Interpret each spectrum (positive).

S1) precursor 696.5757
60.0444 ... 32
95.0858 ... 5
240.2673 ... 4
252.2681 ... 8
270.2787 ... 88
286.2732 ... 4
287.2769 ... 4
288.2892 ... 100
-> C41H78NO7+ fits the precursor and fragments; [M+H]+ of C41H77NO7. Structure not assigned. Observed at 12.9 min.
Fragment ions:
60.0444 C2H6NO+
95.0858 C7H11+
252.2681 C17H34N+
270.2787 C17H36NO+
286.2732 C17H36NO2+
288.2892 C17H38NO2+

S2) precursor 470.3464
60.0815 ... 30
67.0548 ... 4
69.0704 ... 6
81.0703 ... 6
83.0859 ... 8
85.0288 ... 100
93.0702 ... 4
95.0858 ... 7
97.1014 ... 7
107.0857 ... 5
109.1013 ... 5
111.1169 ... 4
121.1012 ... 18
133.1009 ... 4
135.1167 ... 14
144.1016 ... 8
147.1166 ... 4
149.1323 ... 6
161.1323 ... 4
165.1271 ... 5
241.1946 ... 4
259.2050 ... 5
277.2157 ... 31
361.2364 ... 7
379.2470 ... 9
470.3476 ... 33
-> [M+H]+ of CAR 19:2;O2, C26H47NO6 (rule-based lipid annotation). Observed at 12.9 min.
Fragment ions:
60.0815 C3H10N+
67.0548 C5H7+
69.0704 C5H9+
81.0703 C6H9+
83.0859 C6H11+
85.0288 C4H5O2+
95.0858 C7H11+
97.1014 C7H13+
107.0857 C8H11+
109.1013 C8H13+
121.1012 C9H13+
135.1167 C10H15+
144.1016 C7H14NO2+
149.1323 C11H17+
165.1271 C11H17O+
277.2157 C18H29O2+
470.3476 C26H48NO6+ (precursor)

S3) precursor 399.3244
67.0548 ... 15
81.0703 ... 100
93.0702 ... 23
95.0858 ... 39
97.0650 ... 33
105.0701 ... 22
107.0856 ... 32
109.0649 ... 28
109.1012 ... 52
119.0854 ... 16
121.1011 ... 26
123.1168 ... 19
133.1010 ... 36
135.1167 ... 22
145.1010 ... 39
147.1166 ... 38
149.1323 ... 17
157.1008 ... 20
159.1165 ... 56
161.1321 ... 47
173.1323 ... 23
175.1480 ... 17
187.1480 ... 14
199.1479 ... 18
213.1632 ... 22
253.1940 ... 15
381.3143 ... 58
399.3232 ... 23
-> Composition C27H43O2+; not identified further. Likely class: Steroids and steroid derivatives. Estimated probability 1.00. Observed at 12.9 min.
Fragment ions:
67.0548 C5H7+
81.0703 C6H9+
93.0702 C7H9+
95.0858 C7H11+
97.0650 C6H9O+
105.0701 C8H9+
107.0856 C8H11+
109.0649 C7H9O+
109.1012 C8H13+
119.0854 C9H11+
121.1011 C9H13+
123.1168 C9H15+
133.1010 C10H13+
135.1167 C10H15+
145.1010 C11H13+
147.1166 C11H15+
149.1323 C11H17+
157.1008 C12H13+
159.1165 C12H15+
161.1321 C12H17+
173.1323 C13H17+
175.1480 C13H19+
187.1480 C14H19+
199.1479 C15H19+
213.1632 C16H21+
253.1940 C19H25+
381.3143 C27H41O+
399.3232 C27H43O2+ (precursor)

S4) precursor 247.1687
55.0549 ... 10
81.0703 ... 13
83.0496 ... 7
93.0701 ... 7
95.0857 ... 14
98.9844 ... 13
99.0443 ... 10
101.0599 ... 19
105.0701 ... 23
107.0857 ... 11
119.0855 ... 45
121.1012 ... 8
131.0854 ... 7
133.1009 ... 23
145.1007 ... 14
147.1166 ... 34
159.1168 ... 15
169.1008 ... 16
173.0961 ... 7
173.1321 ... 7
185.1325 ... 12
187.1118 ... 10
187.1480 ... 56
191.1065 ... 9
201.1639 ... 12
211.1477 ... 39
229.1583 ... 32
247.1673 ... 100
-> No annotation. Observed at 12.9 min.

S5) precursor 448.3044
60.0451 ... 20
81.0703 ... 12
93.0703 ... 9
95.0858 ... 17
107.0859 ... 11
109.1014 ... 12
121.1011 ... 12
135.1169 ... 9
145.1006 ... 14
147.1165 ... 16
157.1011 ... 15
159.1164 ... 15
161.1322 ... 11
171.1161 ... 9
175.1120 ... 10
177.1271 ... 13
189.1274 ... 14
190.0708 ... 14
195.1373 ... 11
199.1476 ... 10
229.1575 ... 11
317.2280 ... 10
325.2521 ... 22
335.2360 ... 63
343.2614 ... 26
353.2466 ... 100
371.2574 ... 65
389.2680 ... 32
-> Ion C26H42NO5+, likely [M+NH4]+ of C26H38O5; structure open. Likely class: Steroids and steroid derivatives. Estimated probability 0.95. Observed at 12.9 min.
Fragment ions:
81.0703 C6H9+
93.0703 C7H9+
95.0858 C7H11+
107.0859 C8H11+
109.1014 C8H13+
121.1011 C9H13+
135.1169 C10H15+
145.1006 C11H13+
147.1165 C11H15+
157.1011 C12H13+
159.1164 C12H15+
161.1322 C12H17+
171.1161 C13H15+
175.1120 C12H15O+
177.1271 C12H17O+
189.1274 C13H17O+
190.0708 C7H12NO5+
195.1373 C12H19O2+
199.1476 C15H19+
325.2521 C23H33O+
335.2360 C24H31O+
353.2466 C24H33O2+
371.2574 C24H35O3+
389.2680 C24H37O4+

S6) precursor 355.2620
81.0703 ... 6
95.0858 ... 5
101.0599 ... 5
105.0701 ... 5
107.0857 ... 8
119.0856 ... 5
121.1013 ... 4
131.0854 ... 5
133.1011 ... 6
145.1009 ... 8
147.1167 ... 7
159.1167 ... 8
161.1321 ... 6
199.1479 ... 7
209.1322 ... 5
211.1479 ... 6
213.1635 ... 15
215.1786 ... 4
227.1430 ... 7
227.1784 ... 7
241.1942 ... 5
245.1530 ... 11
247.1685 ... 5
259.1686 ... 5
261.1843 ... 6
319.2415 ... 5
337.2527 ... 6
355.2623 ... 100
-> Composition C24H35O2+; not identified further. Likely class: Steroids and steroid derivatives. Estimated probability 1.00. Observed at 12.9 min.
Fragment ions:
81.0703 C6H9+
95.0858 C7H11+
101.0599 C5H9O2+
105.0701 C8H9+
107.0857 C8H11+
119.0856 C9H11+
121.1013 C9H13+
131.0854 C10H11+
133.1011 C10H13+
145.1009 C11H13+
147.1167 C11H15+
159.1167 C12H15+
161.1321 C12H17+
199.1479 C15H19+
209.1322 C16H17+
211.1479 C16H19+
213.1635 C16H21+
215.1786 C16H23+
227.1430 C16H19O+
227.1784 C17H23+
241.1942 C18H25+
245.1530 C16H21O2+
247.1685 C16H23O2+
259.1686 C17H23O2+
261.1843 C17H25O2+
319.2415 C24H31+
337.2527 C24H33O+
355.2623 C24H35O2+ (precursor)

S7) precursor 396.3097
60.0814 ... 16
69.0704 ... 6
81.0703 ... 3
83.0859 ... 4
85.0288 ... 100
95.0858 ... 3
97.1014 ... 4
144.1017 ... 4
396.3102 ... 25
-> Fragments are those of a acylcarnitine. Mass fits CAR 16:2, C23H41NO4, as [M+H]+. Observed at 12.9 min.
Fragment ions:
60.0814 C3H10N+
69.0704 C5H9+
83.0859 C6H11+
85.0288 C4H5O2+
144.1017 C7H14NO2+
396.3102 C23H42NO4+ (precursor)

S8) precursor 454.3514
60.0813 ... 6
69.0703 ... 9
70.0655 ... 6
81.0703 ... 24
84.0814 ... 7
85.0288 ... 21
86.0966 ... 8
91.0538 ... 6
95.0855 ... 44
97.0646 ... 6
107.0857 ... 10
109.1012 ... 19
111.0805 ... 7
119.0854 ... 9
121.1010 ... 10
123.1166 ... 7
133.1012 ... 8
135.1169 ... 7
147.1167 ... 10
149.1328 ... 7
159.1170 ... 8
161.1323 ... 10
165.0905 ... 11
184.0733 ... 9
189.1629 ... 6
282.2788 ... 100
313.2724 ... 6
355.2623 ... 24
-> Tentative composition C26H48NO5+. Estimated probability 0.87. Observed at 12.9 min.
Fragment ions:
60.0813 C3H10N+
69.0703 C5H9+
70.0655 C4H8N+
81.0703 C6H9+
84.0814 C5H10N+
85.0288 C4H5O2+
86.0966 C5H12N+
91.0538 C7H7+
95.0855 C7H11+
97.0646 C6H9O+
107.0857 C8H11+
109.1012 C8H13+
111.0805 C7H11O+
119.0854 C9H11+
121.1010 C9H13+
123.1166 C9H15+
133.1012 C10H13+
135.1169 C10H15+
147.1167 C11H15+
149.1328 C11H17+
159.1170 C12H15+
161.1323 C12H17+
165.0905 C10H13O2+
189.1629 C14H21+
282.2788 C18H36NO+
355.2623 C24H35O2+

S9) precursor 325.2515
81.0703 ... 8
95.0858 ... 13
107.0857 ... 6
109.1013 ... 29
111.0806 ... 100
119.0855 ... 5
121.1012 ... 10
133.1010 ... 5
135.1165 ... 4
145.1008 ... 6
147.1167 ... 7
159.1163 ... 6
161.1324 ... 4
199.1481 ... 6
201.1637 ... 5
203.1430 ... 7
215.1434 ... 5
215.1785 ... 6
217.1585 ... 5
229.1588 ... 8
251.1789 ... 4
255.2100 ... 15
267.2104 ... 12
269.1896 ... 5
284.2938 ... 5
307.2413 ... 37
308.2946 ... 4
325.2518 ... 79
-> Composition C23H33O+; not identified further. Estimated probability 0.98. Possibly an in-source product of S5. Observed at 12.9 min.
Fragment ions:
81.0703 C6H9+
95.0858 C7H11+
107.0857 C8H11+
109.1013 C8H13+
111.0806 C7H11O+
119.0855 C9H11+
121.1012 C9H13+
133.1010 C10H13+
145.1008 C11H13+
147.1167 C11H15+
159.1163 C12H15+
161.1324 C12H17+
199.1481 C15H19+
201.1637 C15H21+
203.1430 C14H19O+
215.1434 C15H19O+
215.1785 C16H23+
217.1585 C15H21O+
229.1588 C16H21O+
251.1789 C19H23+
255.2100 C19H27+
267.2104 C20H27+
269.1896 C19H25O+
307.2413 C23H31+
325.2518 C23H33O+ (precursor)

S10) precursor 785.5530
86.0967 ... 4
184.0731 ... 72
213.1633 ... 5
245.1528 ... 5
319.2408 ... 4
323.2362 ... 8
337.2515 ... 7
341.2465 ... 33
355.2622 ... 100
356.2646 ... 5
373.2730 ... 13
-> Unassigned. Observed at 12.9 min.

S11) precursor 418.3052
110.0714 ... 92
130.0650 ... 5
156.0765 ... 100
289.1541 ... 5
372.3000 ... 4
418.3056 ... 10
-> Ion C24H40N3O3+, likely [M+H]+ of C24H39N3O3; structure open. Likely class: Carboxylic acids and derivatives. Estimated probability 0.99. Observed at 12.9 min.
Fragment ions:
110.0714 C5H8N3+
130.0650 C9H8N+
156.0765 C6H10N3O2+
289.1541 C16H21N2O3+
372.3000 C23H38N3O+
418.3056 C24H40N3O3+ (precursor)

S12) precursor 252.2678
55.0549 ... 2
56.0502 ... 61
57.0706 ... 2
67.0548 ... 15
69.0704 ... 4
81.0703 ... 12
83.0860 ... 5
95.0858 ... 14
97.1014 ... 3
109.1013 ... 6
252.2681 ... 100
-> Composition C17H34N+; not identified further. Estimated probability 0.99. Observed at 13.0 min.
Fragment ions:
56.0502 C3H6N+
67.0548 C5H7+
69.0704 C5H9+
81.0703 C6H9+
83.0860 C6H11+
95.0858 C7H11+
97.1014 C7H13+
109.1013 C8H13+
252.2681 C17H34N+ (precursor)

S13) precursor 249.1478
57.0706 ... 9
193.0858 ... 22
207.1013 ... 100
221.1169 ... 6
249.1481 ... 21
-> Composition C15H21O3+; not identified further. Estimated probability 1.00. Observed at 13.0 min.
Fragment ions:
57.0706 C4H9+
193.0858 C11H13O3+
207.1013 C12H15O3+
221.1169 C13H17O3+
249.1481 C15H21O3+ (precursor)

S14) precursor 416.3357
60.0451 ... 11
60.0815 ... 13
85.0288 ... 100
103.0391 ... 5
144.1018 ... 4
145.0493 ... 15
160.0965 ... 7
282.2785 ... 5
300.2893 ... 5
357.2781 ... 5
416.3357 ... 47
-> Fragments are those of a acylcarnitine. Mass fits CAR 16:0;O, C23H45NO5, as [M+H]+. Observed at 13.0 min.
Fragment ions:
60.0451 C2H6NO+
60.0815 C3H10N+
85.0288 C4H5O2+
103.0391 C4H7O3+
145.0493 C6H9O4+
160.0965 C7H14NO3+
282.2785 C18H36NO+
300.2893 C18H38NO2+
416.3357 C23H46NO5+ (precursor)

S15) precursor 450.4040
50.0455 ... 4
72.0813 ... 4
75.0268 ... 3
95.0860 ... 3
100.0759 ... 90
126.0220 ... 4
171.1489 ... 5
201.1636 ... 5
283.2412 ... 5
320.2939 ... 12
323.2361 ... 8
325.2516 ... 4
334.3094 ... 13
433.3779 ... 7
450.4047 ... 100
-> Ion C27H52N3O2+, likely [M+H]+ of C27H51N3O2; structure open. Likely class: Carboxylic acids and derivatives. Estimated probability 0.87. Observed at 13.0 min.
Candidates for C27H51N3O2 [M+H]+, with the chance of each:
CCCCCC=CCC=CCCCCCCCC(=O)NCCCCNCCCNC(C)=O (in silico): 15%
not listed: 85%
Fragment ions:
72.0813 C4H10N+
100.0759 C5H10NO+
171.1489 C9H19N2O+
201.1636 C15H21+
320.2939 C21H38NO+
334.3094 C22H40NO+
433.3779 C27H49N2O2+
450.4047 C27H52N3O2+ (precursor)

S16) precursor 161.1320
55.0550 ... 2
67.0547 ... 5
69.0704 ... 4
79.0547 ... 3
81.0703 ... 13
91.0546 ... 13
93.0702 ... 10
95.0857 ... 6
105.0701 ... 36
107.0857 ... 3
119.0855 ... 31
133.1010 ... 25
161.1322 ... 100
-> Composition C12H17+; not identified further. Estimated probability 0.99. Observed at 13.0 min.
Fragment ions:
55.0550 C4H7+
67.0547 C5H7+
69.0704 C5H9+
79.0547 C6H7+
81.0703 C6H9+
91.0546 C7H7+
93.0702 C7H9+
95.0857 C7H11+
105.0701 C8H9+
107.0857 C8H11+
119.0855 C9H11+
133.1010 C10H13+
161.1322 C12H17+ (precursor)

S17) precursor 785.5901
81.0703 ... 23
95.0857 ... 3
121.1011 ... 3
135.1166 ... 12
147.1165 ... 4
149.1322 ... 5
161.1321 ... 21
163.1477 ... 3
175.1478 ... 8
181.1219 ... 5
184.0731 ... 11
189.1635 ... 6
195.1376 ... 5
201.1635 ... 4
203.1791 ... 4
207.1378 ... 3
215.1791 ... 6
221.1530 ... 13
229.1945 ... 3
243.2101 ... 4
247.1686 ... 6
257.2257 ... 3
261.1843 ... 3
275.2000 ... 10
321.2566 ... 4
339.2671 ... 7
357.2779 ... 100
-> Composition C48H81O8+; not identified further. Likely class: Steroids and steroid derivatives. Estimated probability 1.00. Observed at 13.0 min.
Candidates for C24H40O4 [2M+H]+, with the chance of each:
Hyodeoxycholic acid, CC(CCC(=O)O)C1CCC2C3CC(O)C4CC(O)CCC4(C)C3CCC12C: 30%
ChenoDeoxyCholic acid, CC(CCC(=O)O)C1CCC2C3C(O)CC4CC(O)CCC4(C)C3CCC12C: 12%
CC(CCC(=O)O)C1CCC2C3CCC4CC(O)CCC4(C)C3C(O)CC12C: 4%
not listed: 54%
Fragment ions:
81.0703 C6H9+
135.1166 C10H15+
147.1165 C11H15+
149.1322 C11H17+
161.1321 C12H17+
175.1478 C13H19+
181.1219 C11H17O2+
184.0731 C9H12O4+•
189.1635 C14H21+
195.1376 C12H19O2+
201.1635 C15H21+
215.1791 C16H23+
221.1530 C14H21O2+
243.2101 C18H27+
247.1686 C16H23O2+
275.2000 C18H27O2+
339.2671 C24H35O+
357.2779 C24H37O2+

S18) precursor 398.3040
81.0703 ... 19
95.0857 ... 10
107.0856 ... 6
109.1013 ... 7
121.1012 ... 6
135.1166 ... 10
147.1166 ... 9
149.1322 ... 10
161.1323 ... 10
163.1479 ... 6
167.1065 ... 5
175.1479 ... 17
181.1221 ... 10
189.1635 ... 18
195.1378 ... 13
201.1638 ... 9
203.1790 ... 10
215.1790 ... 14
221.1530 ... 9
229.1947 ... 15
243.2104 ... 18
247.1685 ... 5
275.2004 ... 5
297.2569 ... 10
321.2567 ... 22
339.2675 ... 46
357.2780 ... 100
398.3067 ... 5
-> Tentative composition C26H40NO2+. Estimated probability 0.65. Observed at 13.0 min.
Fragment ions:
81.0703 C6H9+
95.0857 C7H11+
107.0856 C8H11+
109.1013 C8H13+
121.1012 C9H13+
135.1166 C10H15+
147.1166 C11H15+
149.1322 C11H17+
161.1323 C12H17+
163.1479 C12H19+
167.1065 C10H15O2+
175.1479 C13H19+
181.1221 C11H17O2+
189.1635 C14H21+
195.1378 C12H19O2+
201.1638 C15H21+
203.1790 C15H23+
215.1790 C16H23+
221.1530 C14H21O2+
229.1947 C17H25+
243.2104 C18H27+
247.1685 C16H23O2+
275.2004 C18H27O2+
297.2569 C22H33+
321.2567 C24H33+
339.2675 C24H35O+
357.2780 C24H37O2+
398.3067 C26H40NO2+ (precursor)

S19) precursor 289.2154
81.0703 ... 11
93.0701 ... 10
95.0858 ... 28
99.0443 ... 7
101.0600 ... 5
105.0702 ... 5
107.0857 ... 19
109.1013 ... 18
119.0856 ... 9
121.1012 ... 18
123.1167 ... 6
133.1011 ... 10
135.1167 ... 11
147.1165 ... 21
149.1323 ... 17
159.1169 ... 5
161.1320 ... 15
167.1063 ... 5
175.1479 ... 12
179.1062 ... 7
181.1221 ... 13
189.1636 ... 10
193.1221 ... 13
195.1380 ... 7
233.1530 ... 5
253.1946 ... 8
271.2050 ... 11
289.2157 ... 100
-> Composition C19H29O2+; not identified further. Estimated probability 1.00. Observed at 13.0 min.
Fragment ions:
81.0703 C6H9+
93.0701 C7H9+
95.0858 C7H11+
99.0443 C5H7O2+
101.0600 C5H9O2+
105.0702 C8H9+
107.0857 C8H11+
109.1013 C8H13+
119.0856 C9H11+
121.1012 C9H13+
123.1167 C9H15+
133.1011 C10H13+
135.1167 C10H15+
147.1165 C11H15+
149.1323 C11H17+
159.1169 C12H15+
161.1320 C12H17+
167.1063 C10H15O2+
175.1479 C13H19+
179.1062 C11H15O2+
181.1221 C11H17O2+
189.1636 C14H21+
193.1221 C12H17O2+
195.1380 C12H19O2+
233.1530 C15H21O2+
253.1946 C19H25+
271.2050 C19H27O+
289.2157 C19H29O2+ (precursor)

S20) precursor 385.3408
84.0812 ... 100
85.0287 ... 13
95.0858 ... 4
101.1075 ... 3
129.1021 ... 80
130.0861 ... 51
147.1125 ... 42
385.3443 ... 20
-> Level 2: Lys-C16:0 | C22H44N2O3 | [M+H]+ | CCCCCCCCCCCCCCCC(=O)NC(CCCCN)C(=O)O Ambiguous: CCCCCCCCCCCCCCCC(=O)NCCCCC(N)C(=O)O fits too. (Organic acids and derivatives > Carboxylic acids and derivatives). Observed at 13.0 min.
Fragment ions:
84.0812 C5H10N+
95.0858 C7H11+
101.1075 C5H13N2+
129.1021 C6H13N2O+
130.0861 C6H12NO2+
147.1125 C6H15N2O2+
385.3443 C22H45N2O3+ (precursor)

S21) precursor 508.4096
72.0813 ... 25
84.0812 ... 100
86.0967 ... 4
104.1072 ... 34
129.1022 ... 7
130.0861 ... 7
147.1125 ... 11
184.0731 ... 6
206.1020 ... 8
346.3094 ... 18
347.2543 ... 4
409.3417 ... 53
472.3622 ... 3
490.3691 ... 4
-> Ion C29H54N3O4+, likely [M+H]+ of C29H53N3O4; structure open. Likely class: Carboxylic acids and derivatives. Estimated probability 0.95. Observed at 13.1 min.
Candidates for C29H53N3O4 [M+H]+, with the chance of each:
CCCCCC=CCC=CCCCCCCCC(=O)NC(CCCCN)C(=O)NC(C(=O)O)C(C)C (in silico): 7%
CCCCCC=CCC=CCCCCCCCC(=O)NC(C(=O)NC(CCCCN)C(=O)O)C(C)C (in silico): 3%
CCCCCC=CCC=CCCCCCCCC(=O)NCCCCC(NC(=O)C(N)C(C)C)C(=O)O (in silico): 3%
not listed: 87%
Fragment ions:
72.0813 C4H10N+
84.0812 C5H10N+
104.1072 C5H14NO+
129.1022 C6H13N2O+
130.0861 C6H12NO2+
147.1125 C6H15N2O2+
346.3094 C23H40NO+
409.3417 C24H45N2O3+

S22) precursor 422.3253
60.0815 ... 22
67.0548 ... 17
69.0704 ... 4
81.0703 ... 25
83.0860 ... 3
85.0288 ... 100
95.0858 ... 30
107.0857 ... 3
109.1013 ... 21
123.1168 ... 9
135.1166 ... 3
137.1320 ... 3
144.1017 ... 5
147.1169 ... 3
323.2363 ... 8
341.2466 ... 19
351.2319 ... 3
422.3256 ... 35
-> CAR 18:3, C25H43NO4, [M+H]+; acylcarnitine by its class-specific fragments. Observed at 13.1 min.
Fragment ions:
60.0815 C3H10N+
67.0548 C5H7+
81.0703 C6H9+
85.0288 C4H5O2+
95.0858 C7H11+
109.1013 C8H13+
123.1168 C9H15+
144.1017 C7H14NO2+
323.2363 C23H31O+
341.2466 C23H33O2+
422.3256 C25H44NO4+ (precursor)

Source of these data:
Species: Mus musculus
Treatment: high-fat diet
Title: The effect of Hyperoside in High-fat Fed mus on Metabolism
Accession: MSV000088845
